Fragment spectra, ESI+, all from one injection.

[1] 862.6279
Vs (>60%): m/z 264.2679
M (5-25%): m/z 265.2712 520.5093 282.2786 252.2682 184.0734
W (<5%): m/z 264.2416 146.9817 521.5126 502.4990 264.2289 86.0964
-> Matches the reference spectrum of Hex2Cer 18:1;O2/16:0: C46H87NO13, ion [M+H]+. Double-bond positions are not determined. Compound class: dihexosylceramide. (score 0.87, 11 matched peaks). RT = 6.2 min.
Fragment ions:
- 252.2682: C17H34N+
- 264.2679: C18H34N+
- 282.2786: C18H36NO+
- 502.4990: C34H64NO+
- 520.5093: C34H66NO2+

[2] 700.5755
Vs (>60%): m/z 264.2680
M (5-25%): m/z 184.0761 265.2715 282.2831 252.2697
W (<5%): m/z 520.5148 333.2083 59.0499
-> Head-group and chain ions give hexosylceramide: HexCer 18:1;O2/16:0, C40H77NO8, [M+H]+. RT = 6.3 min.
Fragment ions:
- 252.2697: C17H34N+
- 264.2680: C18H34N+

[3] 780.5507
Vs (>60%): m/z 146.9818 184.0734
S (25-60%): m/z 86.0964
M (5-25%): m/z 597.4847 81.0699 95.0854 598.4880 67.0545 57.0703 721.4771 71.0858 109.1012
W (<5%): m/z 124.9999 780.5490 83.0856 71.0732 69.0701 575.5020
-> C42H80NNaO8P+; most likely C42H80NO8P as [M+Na]+. No structure assigned. Class: Glycerophospholipids. RT = 6.4 min.
Fragment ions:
- 57.0703: C4H9+
- 67.0545: C5H7+
- 71.0858: C5H11+
- 81.0699: C6H9+
- 86.0964: C5H12N+
- 95.0854: C7H11+
- 109.1012: C8H13+
- 146.9818: C2H5NaO4P+
- 721.4771: C39H71NaO8P+ (loss of C3H9N)
- 780.5490: C42H80NNaO8P+ precursor

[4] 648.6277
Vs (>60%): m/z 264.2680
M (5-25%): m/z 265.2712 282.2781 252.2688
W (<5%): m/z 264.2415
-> Level 3: Cer 18:1;O2/24:1 | C42H81NO3 | [M+H]+. RT = 6.5 min.
Fragment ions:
- 252.2688: C17H34N+
- 264.2680: C18H34N+
- 282.2781: C18H36NO+

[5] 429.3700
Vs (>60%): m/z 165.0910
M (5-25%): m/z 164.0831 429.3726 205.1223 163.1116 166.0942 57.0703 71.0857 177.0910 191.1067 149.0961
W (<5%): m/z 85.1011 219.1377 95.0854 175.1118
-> The ion is C29H49O2+. Class: Prenol lipids. RT = 6.7 min.
Fragment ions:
- 57.0703: C4H9+
- 71.0857: C5H11+
- 85.1011: C6H13+
- 149.0961: C10H13O+
- 163.1116: C11H15O+
- 164.0831: C10H12O2+•
- 165.0910: C10H13O2+
- 177.0910: C11H13O2+
- 191.1067: C12H15O2+
- 205.1223: C13H17O2+
- 429.3726: C29H49O2+ precursor
Ranked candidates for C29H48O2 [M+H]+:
- Cc1c(C)c2c(c(C)c1O)CCC(C)(C=CCC(C)CCCC(C)CCCC(C)C)O2: 0.26
- other: 0.74

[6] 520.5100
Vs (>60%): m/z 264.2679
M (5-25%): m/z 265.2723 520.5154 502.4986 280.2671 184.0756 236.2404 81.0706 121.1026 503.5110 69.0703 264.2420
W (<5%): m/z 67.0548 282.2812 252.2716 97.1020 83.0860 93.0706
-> Lipid: Cer 18:1;O2/16:0 (C34H67NO3, [M+H-H2O]+). Double-bond positions are not determined. RT = 7.0 min.
Fragment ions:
- 67.0548: C5H7+
- 69.0703: C5H9+
- 81.0706: C6H9+
- 83.0860: C6H11+
- 97.1020: C7H13+
- 264.2679: C18H34N+
- 502.4986: C34H64NO+ (loss of H2O)

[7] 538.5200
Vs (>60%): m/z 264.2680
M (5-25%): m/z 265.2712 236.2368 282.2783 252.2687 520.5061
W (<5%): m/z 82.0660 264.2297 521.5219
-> Lipid: Cer 18:1;O2/16:0 (C34H67NO3, [M+H]+). Double-bond positions are not determined. RT = 7.0 min.
Fragment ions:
- 236.2368: C16H30N+
- 252.2687: C17H34N+
- 264.2680: C18H34N+
- 282.2783: C18H36NO+
- 520.5061: C34H66NO2+ (loss of H2O)

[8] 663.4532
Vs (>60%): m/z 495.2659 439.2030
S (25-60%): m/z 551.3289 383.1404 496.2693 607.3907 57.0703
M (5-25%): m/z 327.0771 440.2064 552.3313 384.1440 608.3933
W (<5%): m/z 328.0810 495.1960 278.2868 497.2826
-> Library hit: Tris(2,4-di-tert-butylphenyl)phosphate; C42H63O4P; [M+H]+; CC(C)(C)c1ccc(OP(=O)(Oc2ccc(C(C)(C)C)cc2C(C)(C)C)Oc2ccc(C(C)(C)C)cc2C(C)(C)C)c(C(C)(C)C)c1. Isomers are not excluded. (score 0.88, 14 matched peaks). RT = 7.3 min.
Fragment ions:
- 327.0771: C18H16O4P+
- 383.1404: C22H24O4P+
- 439.2030: C26H32O4P+
- 495.2659: C30H40O4P+
- 551.3289: C34H48O4P+
- 607.3907: C38H56O4P+ (loss of C4H8)

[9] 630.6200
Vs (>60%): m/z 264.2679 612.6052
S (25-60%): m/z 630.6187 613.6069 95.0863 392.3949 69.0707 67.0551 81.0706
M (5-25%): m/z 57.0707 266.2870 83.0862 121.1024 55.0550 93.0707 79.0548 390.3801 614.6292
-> [M+H-H2O]+ of Cer 18:1;O2/24:1, C42H81NO3 (rule-based lipid annotation). RT = 7.4 min.
Fragment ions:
- 55.0550: C4H7+
- 57.0707: C4H9+
- 67.0551: C5H7+
- 69.0707: C5H9+
- 79.0548: C6H7+
- 81.0706: C6H9+
- 83.0862: C6H11+
- 93.0707: C7H9+
- 95.0863: C7H11+
- 264.2679: C18H34N+
- 612.6052: C42H78NO+ (loss of H2O)
- 630.6187: C42H80NO2+ precursor

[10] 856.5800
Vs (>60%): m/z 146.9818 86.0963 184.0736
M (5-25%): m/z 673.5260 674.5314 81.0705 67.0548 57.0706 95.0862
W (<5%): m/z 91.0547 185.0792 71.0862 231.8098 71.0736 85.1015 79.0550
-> Lipid PC 40:6 (C48H84NO8P, [M+Na]+); chains and positions are not fixed. RT = 7.4 min.
Fragment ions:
- 57.0706: C4H9+
- 67.0548: C5H7+
- 81.0705: C6H9+
- 86.0963: C5H12N+
- 91.0547: C7H7+
- 95.0862: C7H11+
- 146.9818: C2H5NaO4P+

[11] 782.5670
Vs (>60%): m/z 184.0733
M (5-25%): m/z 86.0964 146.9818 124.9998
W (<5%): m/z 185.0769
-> The ion is C42H82NNaO8P+. Class: Glycerophospholipids. RT = 7.7 min.
Fragment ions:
- 86.0964: C5H12N+
- 146.9818: C2H5NaO4P+

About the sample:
Organism or sample type: Homo sapiens
Instrument: Q Exactive
Preparation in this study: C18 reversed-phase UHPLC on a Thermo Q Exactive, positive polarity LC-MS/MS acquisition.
Material: blood plasma
Method: C18 RP-UHPLC, positive mode, Q Exactive
Project: ONR HumanStudy
Tags: Sleep
